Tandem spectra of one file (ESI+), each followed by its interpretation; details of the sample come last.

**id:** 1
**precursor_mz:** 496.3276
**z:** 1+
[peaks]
81.0702 = 4 = C6H9+;
88.0395 = 11 = C3H6NO2+;
95.0858 = 5 = C7H11+;
106.0500 = 100 = C3H8NO3+;
107.0857 = 4 = C8H11+;
121.1011 = 5 = C9H13+;
123.0806 = 5 = C8H11O+;
145.1014 = 4 = C11H13+;
147.1170 = 7 = C11H15+;
159.1170 = 11 = C12H15+;
161.1326 = 11 = C12H17+;
173.1326 = 7 = C13H17+;
175.1481 = 5 = C13H19+;
185.1326 = 5 = C14H17+;
188.0918 = 5 = C8H14NO4+;
199.1480 = 6 = C15H19+;
211.1482 = 6 = C16H19+;
213.1641 = 6 = C16H21+;
223.1492 = 6 = C17H19+;
225.1634 = 5 = C17H21+;
227.1433 = 4 = C16H19O+;
237.1631 = 5 = C18H21+;
241.1590 = 4 = C17H21O+;
319.2424 = 26 = C24H31+;
337.2529 = 53 = C24H33O+;
355.2633 = 20 = C24H35O2+;
442.2957 = 50 = C27H40NO4+;
460.3061 = 55 = C27H42NO5+
Result: Likely formula C27H45NO7 ([M+H]+, ion C27H46NO7+). Likely class: Steroids and steroid derivatives. (p = 0.99). It comes off at 184 s.

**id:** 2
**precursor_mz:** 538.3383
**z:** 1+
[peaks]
81.0701 = 4;
84.0446 = 20 = C4H6NO+;
95.0856 = 4;
102.0551 = 21 = C4H8NO2+;
119.0859 = 3;
130.0500 = 44 = C5H8NO3+;
145.1011 = 4 = C11H13+;
147.1168 = 7 = C11H15+;
148.0605 = 100 = C5H10NO4+;
159.1171 = 7 = C12H15+;
161.1325 = 8 = C12H17+;
173.1328 = 5 = C13H17+;
175.1489 = 4;
185.1327 = 4;
199.1482 = 5 = C15H19+;
209.1332 = 4;
211.1479 = 4 = C16H19+;
213.1635 = 4;
223.1484 = 4 = C17H19+;
225.1641 = 4 = C17H21+;
227.1428 = 4;
230.1024 = 5 = C10H16NO5+;
309.2583 = 3;
319.2422 = 17;
337.2529 = 36;
355.2635 = 12 = C24H35O2+;
484.3063 = 32 = C29H42NO5+;
502.3167 = 43 = C29H44NO6+
Result: [M+H]+ of C29H47NO8: Glu-CA, CC(CCC(=O)NC(CCC(=O)O)C(=O)O)C1CCC2C3C(O)CC4CC(O)CCC4(C)C3CC(O)C12C, or an isomer much like it. Likely class: Steroids and steroid derivatives. (p = 0.94). It comes off at 192 s.
Structure candidates for C29H47NO8 [M+H]+, most likely first: Glu-CA, CC(CCC(=O)NC(CCC(=O)O)C(=O)O)C1CCC2C3C(O)CC4CC(O)CCC4(C)C3CC(O)C12C (0.37); none of these (0.63)

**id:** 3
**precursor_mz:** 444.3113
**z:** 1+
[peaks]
81.0701 = 10 = C6H9+;
90.0551 = 100 = C3H8NO2+;
95.0855 = 8 = C7H11+;
105.0699 = 8 = C8H9+;
107.0854 = 8 = C8H11+;
119.0857 = 9 = C9H11+;
121.1011 = 9 = C9H13+;
123.0804 = 8 = C8H11O+;
133.1015 = 11 = C10H13+;
145.1019 = 9 = C11H13+;
147.1170 = 15 = C11H15+;
157.1012 = 8 = C12H13+;
159.1170 = 24 = C12H15+;
161.1327 = 24 = C12H17+;
172.0970 = 14 = C8H14NO3+;
173.1327 = 15 = C13H17+;
175.1484 = 9 = C13H19+;
199.1478 = 12 = C15H19+;
213.1638 = 12 = C16H21+;
223.1479 = 10 = C17H19+;
225.1640 = 9 = C17H21+;
227.1433 = 10 = C16H19O+;
241.1587 = 10 = C17H21O+;
319.2426 = 45 = C24H31+;
337.2528 = 96 = C24H33O+;
355.2628 = 29 = C24H35O2+;
426.3006 = 67 = C27H40NO3+;
444.3109 = 54 = precursor
Result: Ion formula C27H42NO4+; adduct and structure open. Likely class: Steroids and steroid derivatives. (p = 1.00). It comes off at 207 s.

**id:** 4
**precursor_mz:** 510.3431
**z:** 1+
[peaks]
95.0856 = 3;
102.0551 = 28 = C4H8NO2+;
105.0699 = 3;
119.0854 = 3;
120.0656 = 100 = C4H10NO3+;
123.0807 = 3;
145.1009 = 3;
147.1165 = 5 = C11H15+;
159.1169 = 7 = C12H15+;
161.1326 = 7 = C12H17+;
173.1330 = 5 = C13H17+;
175.1483 = 3;
199.1487 = 4 = C15H19+;
202.1070 = 4 = C9H16NO4+;
209.1333 = 3;
211.1483 = 3;
213.1642 = 3;
223.1486 = 3;
225.1632 = 4;
227.1441 = 4;
227.1796 = 3;
241.1597 = 3;
255.1749 = 3;
319.2422 = 19;
337.2528 = 37;
355.2631 = 11;
456.3111 = 41 = C28H42NO4+;
474.3217 = 49 = C28H44NO5+
Result: Likely formula C28H47NO7 ([M+H]+, ion C28H48NO7+). Likely class: Steroids and steroid derivatives. (p = 0.95). It comes off at 192 s.
Structure candidates for C28H47NO7 [M+H]+, most likely first: Thr-bMCA, CC(O)C(NC(=O)CCC(C)C1CCC2C3C(O)C(O)C4CC(O)CCC4(C)C3CCC12C)C(=O)O (in silico) (0.04); Thr-CA, CC(O)C(NC(=O)CCC(C)C1CCC2C3C(O)CC4CC(O)CCC4(C)C3CC(O)C12C)C(=O)O (0.03); CC(CCC(=O)NC(CCO)C(=O)O)C1CCC2C3C(O)C(O)C4CC(O)CCC4(C)C3CCC12C (in silico) (0.03); none of these (0.90)

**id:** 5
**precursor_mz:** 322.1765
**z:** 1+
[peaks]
123.0619 = 4;
159.0912 = 8 = C10H11N2+;
185.0712 = 13;
188.0708 = 11 = C11H10NO2+;
203.0841 = 5;
231.0771 = 7;
231.1131 = 100 = C13H15N2O2+;
233.0382 = 11;
248.0483 = 8;
250.0759 = 4;
275.0396 = 7;
276.0435 = 38;
277.1191 = 9 = C14H17N2O4+;
312.0609 = 4
Result: Ion formula C16H24N3O4+; adduct and structure open. Likely class: Carboxylic acids and derivatives. (p = 0.99). It comes off at 194 s.

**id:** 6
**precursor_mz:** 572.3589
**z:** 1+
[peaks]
81.0703 = 3;
119.0494 = 4;
119.0861 = 4;
121.1018 = 3;
123.0445 = 3;
131.0860 = 3;
136.0757 = 61 = C8H10NO+;
145.1011 = 4 = C11H13+;
147.0442 = 4 = C9H7O2+;
147.1171 = 5 = C11H15+;
159.1171 = 5 = C12H15+;
161.1324 = 8 = C12H17+;
165.0547 = 50 = C9H9O3+;
173.1328 = 3;
182.0813 = 100 = C9H12NO3+;
185.1331 = 3;
199.1485 = 4;
209.1333 = 3;
213.1644 = 3;
225.1644 = 4;
227.1803 = 3;
264.1233 = 5 = C14H18NO4+;
319.2424 = 17 = C24H31+;
337.2529 = 30 = C24H33O+;
355.2639 = 7 = C24H35O2+;
490.3320 = 8 = C32H44NO3+;
518.3270 = 21 = C33H44NO4+;
536.3369 = 33 = C33H46NO5+
Result: Likely formula C33H49NO7 ([M+H]+, ion C33H50NO7+). Likely class: Steroids and steroid derivatives. (p = 0.96). It comes off at 220 s.

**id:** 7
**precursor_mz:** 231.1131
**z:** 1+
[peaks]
115.0545 = 1;
117.0575 = 1;
118.0651 = 1;
130.0653 = 11 = C9H8N+;
132.0809 = 52 = C9H10N+;
142.0651 = 4;
144.0810 = 6 = C10H10N+;
146.0603 = 1;
150.1365 = 1;
157.0764 = 3;
158.0840 = 10 = C10H10N2+•;
159.0918 = 88 = C10H11N2+;
160.0758 = 6 = C10H10NO+;
160.1118 = 3;
167.0604 = 2;
167.1626 = 2;
170.0605 = 1;
170.0969 = 2;
185.0711 = 100 = C11H9N2O+;
187.1228 = 3;
188.0709 = 2;
202.0736 = 3;
203.0816 = 33 = C11H11N2O2+;
213.1676 = 6;
231.1130 = 97 = precursor
Result: Ion formula C13H15N2O2+; adduct and structure open. (p = 0.99). It comes off at 194 s.

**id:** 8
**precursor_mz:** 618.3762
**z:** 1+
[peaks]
83.0606 = 4 = C4H7N2+;
85.0650 = 1;
93.0449 = 2;
95.0605 = 2;
110.0714 = 32 = C5H8N3+;
138.1026 = 11 = C7H12N3+;
139.0510 = 1;
154.0612 = 10 = C6H8N3O2+;
156.0770 = 13 = C6H10N3O2+;
182.0925 = 80 = C8H12N3O2+;
184.1082 = 2;
200.0668 = 7 = C7H10N3O4+;
228.0981 = 100 = C9H14N3O4+;
337.2523 = 1;
510.3392 = 2;
536.3422 = 2;
564.3434 = 3;
582.3535 = 26 = C33H48N3O6+;
600.3661 = 16 = C33H50N3O7+;
618.3758 = 47 = precursor
Result: Best ion formula, uncertain: C33H52N3O8+. (p = 0.54). It comes off at 218 s.

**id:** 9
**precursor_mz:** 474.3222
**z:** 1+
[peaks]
102.0550 = 32 = C4H8NO2+;
105.0700 = 5 = C8H9+;
107.0858 = 5 = C8H11+;
120.0656 = 100 = C4H10NO3+;
121.1015 = 6 = C9H13+;
123.0806 = 7 = C8H11O+;
133.1018 = 6 = C10H13+;
145.1010 = 7 = C11H13+;
147.1169 = 9 = C11H15+;
156.0657 = 5 = C7H10NO3+;
159.1172 = 12 = C12H15+;
161.1328 = 12 = C12H17+;
173.1328 = 9 = C13H17+;
175.1485 = 5 = C13H19+;
185.1326 = 6 = C14H17+;
199.1488 = 6 = C15H19+;
202.1080 = 5 = C9H16NO4+;
211.1487 = 6 = C16H19+;
213.1640 = 5 = C16H21+;
223.1487 = 6 = C17H19+;
225.1647 = 6 = C17H21+;
227.1437 = 5 = C16H19O+;
227.1798 = 5 = C17H23+;
319.2424 = 31;
337.2528 = 53 = C24H33O+;
355.2640 = 16 = C24H35O2+;
456.3112 = 51 = C28H42NO4+;
474.3218 = 37 = precursor
Result: Ion formula C28H44NO5+; adduct and structure open. Likely class: Steroids and steroid derivatives. (p = 1.00). It comes off at 193 s.

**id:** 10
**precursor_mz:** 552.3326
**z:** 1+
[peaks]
95.0858 = 5 = C7H11+;
107.0856 = 5 = C8H11+;
119.0851 = 4 = C9H11+;
121.1009 = 5 = C9H13+;
123.0807 = 6 = C8H11O+;
135.0441 = 5 = C8H7O2+;
139.0392 = 6 = C7H7O3+;
145.1016 = 4 = C11H13+;
147.1165 = 5 = C11H15+;
152.0708 = 65 = C8H10NO2+;
159.1167 = 12 = C12H15+;
161.1328 = 8 = C12H17+;
173.1326 = 7 = C13H17+;
181.0496 = 38 = C9H9O4+;
198.0762 = 100 = C9H12NO4+;
199.1480 = 6 = C15H19+;
225.1634 = 5 = C17H21+;
227.1432 = 4;
227.1783 = 5;
262.9235 = 4;
280.1186 = 6 = C14H18NO5+;
319.2425 = 23 = C24H31+;
325.2533 = 4;
337.2529 = 38 = C24H33O+;
355.2639 = 8 = C24H35O2+;
506.3255 = 5 = C32H44NO4+;
534.3242 = 16;
552.3292 = 19 = precursor
Result: Ion formula C33H46NO6+; adduct and structure open. Likely class: Steroids and steroid derivatives. (p = 0.99). It comes off at 206 s.

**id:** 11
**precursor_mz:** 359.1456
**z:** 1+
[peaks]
90.0550 = 5 = C3H8NO2+;
107.0496 = 6 = C7H7O+;
134.0598 = 6 = C8H8NO+;
135.0442 = 21 = C8H7O2+;
137.0597 = 3;
145.0648 = 3;
152.0708 = 22 = C8H10NO2+;
160.0390 = 8 = C9H6NO2+;
162.0550 = 3;
162.0918 = 3;
163.0391 = 4;
163.0758 = 7 = C10H11O2+;
178.0500 = 45 = C9H8NO3+;
180.1021 = 17 = C10H14NO2+;
206.0816 = 10 = C11H12NO3+;
224.0576 = 15 = C13H8N2O2+•;
224.0918 = 72 = C11H14NO4+;
234.0764 = 5 = C12H12NO4+;
235.0605 = 5 = C12H11O5+;
250.0713 = 19 = C12H12NO5+;
252.0869 = 11 = C12H14NO5+;
252.1236 = 19 = C13H18NO4+;
268.0818 = 5 = C12H14NO6+;
278.0663 = 3;
296.0771 = 41 = C13H14NO7+;
296.1133 = 100 = C14H18NO6+;
324.1082 = 8 = C15H18NO7+;
342.1193 = 9 = C15H20NO8+
Result: Best ion formula, uncertain: C15H23N2O8+. (p = 0.83). It comes off at 190 s.

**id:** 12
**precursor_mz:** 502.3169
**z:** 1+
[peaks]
81.0703 = 5 = C6H9+;
84.0445 = 24;
102.0553 = 16 = C4H8NO2+;
105.0700 = 5 = C8H9+;
107.0856 = 6 = C8H11+;
109.1012 = 4 = C8H13+;
121.1014 = 7 = C9H13+;
130.0500 = 38 = C5H8NO3+;
133.1013 = 6 = C10H13+;
145.1013 = 7 = C11H13+;
147.1169 = 8 = C11H15+;
148.0605 = 100 = C5H10NO4+;
159.1170 = 11 = C12H15+;
161.1329 = 7 = C12H17+;
173.1329 = 10 = C13H17+;
199.1478 = 6 = C15H19+;
209.1326 = 4 = C16H17+;
211.1477 = 4 = C16H19+;
213.1633 = 5 = C16H21+;
223.1483 = 7 = C17H19+;
225.1635 = 5 = C17H21+;
227.1438 = 6 = C16H19O+;
227.1786 = 4;
319.2424 = 33 = C24H31+;
337.2533 = 51 = C24H33O+;
355.2638 = 18 = C24H35O2+;
484.3060 = 33 = C29H42NO5+;
502.3161 = 31 = precursor
Result: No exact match. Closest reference: Thr-bMCA, CC(O)C(NC(=O)CCC(C)C1CCC2C3C(O)C(O)C4CC(O)CCC4(C)C3CCC12C)C(=O)O ([M+H-2H2O]+ 474.3214), shifted by +27.9949 (+CO). 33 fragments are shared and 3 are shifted. That gives C29H44NO6+. The link is tentative. It comes off at 194 s.

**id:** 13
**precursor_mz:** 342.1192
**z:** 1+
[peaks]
90.0551 = 7 = C3H8NO2+;
106.0653 = 6 = C7H8N+;
107.0491 = 23 = C7H7O+;
134.0602 = 17 = C8H8NO+;
134.0965 = 4 = C9H12N+;
135.0442 = 49 = C8H7O2+;
137.0597 = 7 = C8H9O2+;
145.0649 = 9 = C10H9O+;
151.0633 = 6;
152.0710 = 43 = C8H10NO2+;
160.0392 = 15 = C9H6NO2+;
162.0916 = 3;
163.0757 = 12 = C10H11O2+;
178.0501 = 83 = C9H8NO3+;
179.0944 = 5;
180.1021 = 33 = C10H14NO2+;
206.0816 = 17 = C11H12NO3+;
208.1342 = 4;
223.0848 = 4;
224.0574 = 25;
224.0919 = 100 = C11H14NO4+;
234.0748 = 4;
235.0592 = 5;
250.0712 = 21 = C12H12NO5+;
252.0875 = 9 = C12H14NO5+;
252.1236 = 22 = C13H18NO4+;
296.0772 = 28 = C13H14NO7+;
296.1135 = 78 = C14H18NO6+
Result: Ion formula C15H20NO8+; adduct and structure open. (p = 0.99). It comes off at 189 s.

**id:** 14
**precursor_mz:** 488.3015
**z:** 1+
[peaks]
81.0704 = 6 = C6H9+;
88.0394 = 21 = C3H6NO2+;
95.0860 = 6 = C7H11+;
105.0704 = 6 = C8H9+;
107.0860 = 6 = C8H11+;
116.0343 = 13 = C4H6NO3+;
119.0858 = 7 = C9H11+;
121.1017 = 9 = C9H13+;
134.0449 = 100 = C4H8NO4+;
145.1018 = 8 = C11H13+;
147.1176 = 8 = C11H15+;
159.1171 = 18 = C12H15+;
161.1323 = 11 = C12H17+;
173.1330 = 8 = C13H17+;
175.1491 = 6 = C13H19+;
185.1332 = 7 = C14H17+;
199.1489 = 7 = C15H19+;
209.1336 = 6 = C16H17+;
211.1498 = 7;
213.1643 = 7 = C16H21+;
216.0876 = 6 = C9H14NO5+;
227.1811 = 7;
241.1598 = 7 = C17H21O+;
319.2424 = 35 = C24H31+;
337.2527 = 67 = C24H33O+;
355.2630 = 20 = C24H35O2+;
470.2907 = 28 = C28H40NO5+;
488.3011 = 26 = precursor
Result: Ion formula C28H42NO6+; adduct and structure open. Likely class: Steroids and steroid derivatives. (p = 1.00). It comes off at 189 s.

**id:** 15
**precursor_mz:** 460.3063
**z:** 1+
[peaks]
81.0702 = 6 = C6H9+;
88.0394 = 11 = C3H6NO2+;
95.0854 = 7 = C7H11+;
106.0500 = 100 = C3H8NO3+;
107.0857 = 7 = C8H11+;
119.0859 = 6 = C9H11+;
121.1012 = 7 = C9H13+;
133.1013 = 7 = C10H13+;
145.1012 = 8 = C11H13+;
147.1168 = 10 = C11H15+;
159.1169 = 17 = C12H15+;
161.1326 = 12 = C12H17+;
173.1329 = 10 = C13H17+;
175.1485 = 7 = C13H19+;
185.1324 = 6 = C14H17+;
199.1487 = 8 = C15H19+;
211.1492 = 7 = C16H19+;
213.1635 = 6 = C16H21+;
223.1484 = 8 = C17H19+;
225.1639 = 7 = C17H21+;
227.1443 = 6;
227.1790 = 7 = C17H23+;
241.1585 = 7 = C17H21O+;
319.2423 = 35 = C24H31+;
337.2528 = 76 = C24H33O+;
355.2632 = 19 = C24H35O2+;
442.2955 = 55 = C27H40NO4+;
460.3063 = 41 = precursor
Result: Ion formula C27H42NO5+; adduct and structure open. Likely class: Steroids and steroid derivatives. (p = 1.00). It comes off at 184 s.

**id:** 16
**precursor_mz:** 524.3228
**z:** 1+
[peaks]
88.0394 = 17 = C3H6NO2+;
95.0855 = 6 = C7H11+;
107.0858 = 4 = C8H11+;
116.0343 = 15 = C4H6NO3+;
134.0448 = 100 = C4H8NO4+;
145.1012 = 4;
147.1168 = 8 = C11H15+;
157.1013 = 6 = C12H13+;
159.1169 = 11 = C12H15+;
161.1325 = 9 = C12H17+;
173.1325 = 9 = C13H17+;
175.1486 = 4 = C13H19+;
199.1482 = 5 = C15H19+;
209.1328 = 4 = C16H17+;
211.1479 = 5 = C16H19+;
213.1641 = 5 = C16H21+;
216.0869 = 6 = C9H14NO5+;
223.1488 = 6 = C17H19+;
225.1638 = 6 = C17H21+;
227.1430 = 5 = C16H19O+;
237.1640 = 4 = C18H21+;
262.9232 = 6;
319.2421 = 26;
325.2531 = 4 = C23H33O+;
337.2529 = 52;
355.2632 = 21 = C24H35O2+;
470.2915 = 27 = C28H40NO5+;
488.3008 = 39 = C28H42NO6+
Result: Likely formula C28H45NO8 ([M+H]+, ion C28H46NO8+). Likely class: Steroids and steroid derivatives. (p = 0.97). It comes off at 189 s.

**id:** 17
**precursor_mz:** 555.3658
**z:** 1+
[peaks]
84.0446 = 12 = C4H6NO+;
102.0551 = 15 = C4H8NO2+;
107.0860 = 2;
120.0662 = 4 = C4H10NO3+;
130.0500 = 35 = C5H8NO3+;
145.1017 = 3;
147.1172 = 3;
148.0605 = 80 = C5H10NO4+;
159.1175 = 5 = C12H15+;
161.1325 = 6 = C12H17+;
173.1336 = 6 = C13H17+;
175.1123 = 3;
175.1484 = 4;
199.1488 = 5 = C15H19+;
223.1488 = 3;
225.1648 = 2;
227.1445 = 4;
319.2424 = 19;
337.2527 = 33;
355.2640 = 14;
438.3000 = 2;
456.3121 = 7 = C28H42NO4+;
474.3222 = 5 = C28H44NO5+;
484.3066 = 29 = C29H42NO5+;
484.3703 = 2;
493.2718 = 2;
502.3168 = 100 = C29H44NO6+;
511.2894 = 2
Result: Likely formula C29H47NO8 ([M+NH4]+, ion C29H51N2O8+). Likely class: Steroids and steroid derivatives. (p = 0.95). It comes off at 193 s.
Structure candidates for C29H47NO8 [M+NH4]+, most likely first: Glu-CA, CC(CCC(=O)NC(CCC(=O)O)C(=O)O)C1CCC2C3C(O)CC4CC(O)CCC4(C)C3CC(O)C12C (0.28); Glu-aMCA, CC(CCC(=O)NC(CCC(=O)O)C(=O)O)C1CCC2C3C(O)C(O)C4CC(O)CCC4(C)C3CCC12C (in silico) (0.12); none of these (0.60)

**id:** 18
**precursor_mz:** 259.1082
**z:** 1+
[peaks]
113.0597 = 2;
114.0633 = 2;
132.0807 = 11 = C9H10N+;
159.0920 = 21 = C10H11N2+;
160.0769 = 3;
169.0762 = 6 = C11H9N2+;
170.0605 = 7 = C11H8NO+;
185.0711 = 51 = C11H9N2O+;
203.0818 = 14 = C11H11N2O2+;
219.9870 = 3;
221.0961 = 2;
231.1131 = 100 = C13H15N2O2+;
259.1075 = 3 = precursor
Result: Ion formula C14H15N2O3+; adduct and structure open. (p = 0.94). It comes off at 194 s.

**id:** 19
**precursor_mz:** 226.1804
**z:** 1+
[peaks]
79.0545 = 6 = C6H7+;
81.0701 = 23 = C6H9+;
83.0857 = 18 = C6H11+;
84.9599 = 14;
93.0696 = 7 = C7H9+;
95.0858 = 20 = C7H11+;
97.0649 = 7 = C6H9O+;
97.1013 = 14 = C7H13+;
100.0759 = 6 = C5H10NO+;
107.0855 = 15 = C8H11+;
109.1012 = 4 = C8H13+;
110.0965 = 6 = C7H12N+;
111.0806 = 7 = C7H11O+;
114.0915 = 5 = C6H12NO+;
121.1013 = 15 = C9H13+;
124.1122 = 8 = C8H14N+;
131.0857 = 5 = C10H11+;
143.9968 = 18;
150.1360 = 6;
162.0074 = 15;
163.1482 = 33 = C12H19+;
173.1325 = 9 = C13H17+;
180.1747 = 73 = C12H22N+;
181.1588 = 8 = C12H21O+;
190.1594 = 5 = C13H20N+;
198.1856 = 8;
208.1691 = 17 = C13H22NO+;
226.1803 = 100 = precursor
Result: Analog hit: Brassylic acid | O=C(O)CCCCCCCCCCCC(=O)O | [M+H-H2O]+ | delta -0.9840 | +HN -O. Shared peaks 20, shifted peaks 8. Ion formula C13H24NO2+. The link is tentative. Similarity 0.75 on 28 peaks. It comes off at 220 s.

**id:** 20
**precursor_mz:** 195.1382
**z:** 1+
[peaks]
81.0701 = 3;
83.0862 = 4 = C6H11+;
85.0650 = 7 = C5H9O+;
89.0599 = 22;
93.0703 = 10 = C7H9+;
95.0854 = 4;
107.0859 = 8 = C8H11+;
109.1016 = 8 = C8H13+;
111.0809 = 11 = C7H11O+;
119.0854 = 16 = C9H11+;
121.1012 = 61 = C9H13+;
125.1322 = 3;
133.0866 = 5;
135.0444 = 4;
135.1174 = 10 = C10H15+;
136.0482 = 8;
137.0962 = 100 = C9H13O+;
138.0667 = 7;
149.1328 = 17 = C11H17+;
153.9741 = 3;
159.1171 = 6 = C12H15+;
177.1275 = 33 = C12H17O+;
195.1386 = 36 = precursor
Result: Ion formula C12H19O2+; adduct and structure open. (p = 1.00). It comes off at 204 s.

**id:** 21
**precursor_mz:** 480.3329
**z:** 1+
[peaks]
90.0551 = 89 = C3H8NO2+;
95.0856 = 6 = C7H11+;
107.0856 = 6 = C8H11+;
121.1015 = 7 = C9H13+;
123.0805 = 6 = C8H11O+;
145.1013 = 7 = C11H13+;
147.1167 = 10 = C11H15+;
149.1329 = 6 = C11H17+;
157.1014 = 6 = C12H13+;
159.1171 = 14 = C12H15+;
161.1327 = 16 = C12H17+;
172.0973 = 9 = C8H14NO3+;
173.1324 = 9 = C13H17+;
175.1478 = 6 = C13H19+;
185.1324 = 7 = C14H17+;
199.1482 = 9 = C15H19+;
209.1326 = 6 = C16H17+;
211.1484 = 7 = C16H19+;
213.1632 = 7 = C16H21+;
223.1485 = 6 = C17H19+;
225.1633 = 6 = C17H21+;
227.1436 = 7 = C16H19O+;
241.1586 = 6 = C17H21O+;
319.2426 = 33 = C24H31+;
337.2526 = 68 = C24H33O+;
355.2637 = 22 = C24H35O2+;
426.3004 = 66 = C27H40NO3+;
444.3111 = 100 = C27H42NO4+
Result: [M+H]+ of C27H45NO6: Ala-CA, CC(NC(=O)CCC(C)C1CCC2C3C(O)CC4CC(O)CCC4(C)C3CC(O)C12C)C(=O)O, or an isomer much like it. Likely class: Steroids and steroid derivatives. (p = 0.93). It comes off at 207 s.
Structure candidates for C27H45NO6 [M+H]+, most likely first: Ala-CA, CC(NC(=O)CCC(C)C1CCC2C3C(O)CC4CC(O)CCC4(C)C3CC(O)C12C)C(=O)O (0.18); CC(CCC(=O)NCCC(=O)O)C1CCC2C3C(O)CC4CC(O)CCC4(C)C3CC(O)C12C (0.03); none of these (0.79)

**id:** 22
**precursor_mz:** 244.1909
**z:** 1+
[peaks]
79.0543 = 2;
81.0700 = 8 = C6H9+;
83.0856 = 6 = C6H11+;
93.0699 = 3;
95.0856 = 8 = C7H11+;
97.0648 = 2;
97.1011 = 4;
100.0758 = 2;
107.0856 = 6 = C8H11+;
107.9668 = 2;
111.0803 = 2;
114.0912 = 2;
121.1013 = 6 = C9H13+;
123.1170 = 1;
124.1120 = 2;
125.0964 = 1;
131.0857 = 2;
135.1169 = 1;
138.1275 = 2;
163.1481 = 15 = C12H19+;
173.1325 = 3;
180.1747 = 30 = C12H22N+;
181.1587 = 6 = C12H21O+;
190.1589 = 2;
198.1850 = 5 = C12H24NO+;
208.1696 = 11 = C13H22NO+;
226.1802 = 100 = C13H24NO2+;
227.1639 = 2
Result: Likely formula C13H25NO3 ([M+H]+, ion C13H26NO3+). Likely class: Fatty Acyls. (p = 0.99). It comes off at 220 s.
Structure candidates for C13H25NO3 [M+H]+, most likely first: 13-amino-13-oxotridecanoic acid, NC(=O)CCCCCCCCCCCC(=O)O (in silico) (0.21); none of these (0.79)

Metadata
MS platform: Q Exactive
Study design: Synthetic mixtures of conjugated bile acids were made by coupling eight bile acids with 22 amino acids. MS/MS spectra were acquired as reference standards for reverse metabolomics searches of public data.
Material: synthetic conjugated bile acid mixture (bile acids CA, CDCA, DCA, HDCA, UDCA, aMCA, bMCA, gMCA with amino acids)
Run type: standard
Method: Q Exactive, positive mode LC-MS/MS
Dataset: Synthetic Conjugated Bile Acid Mixtures qexactive
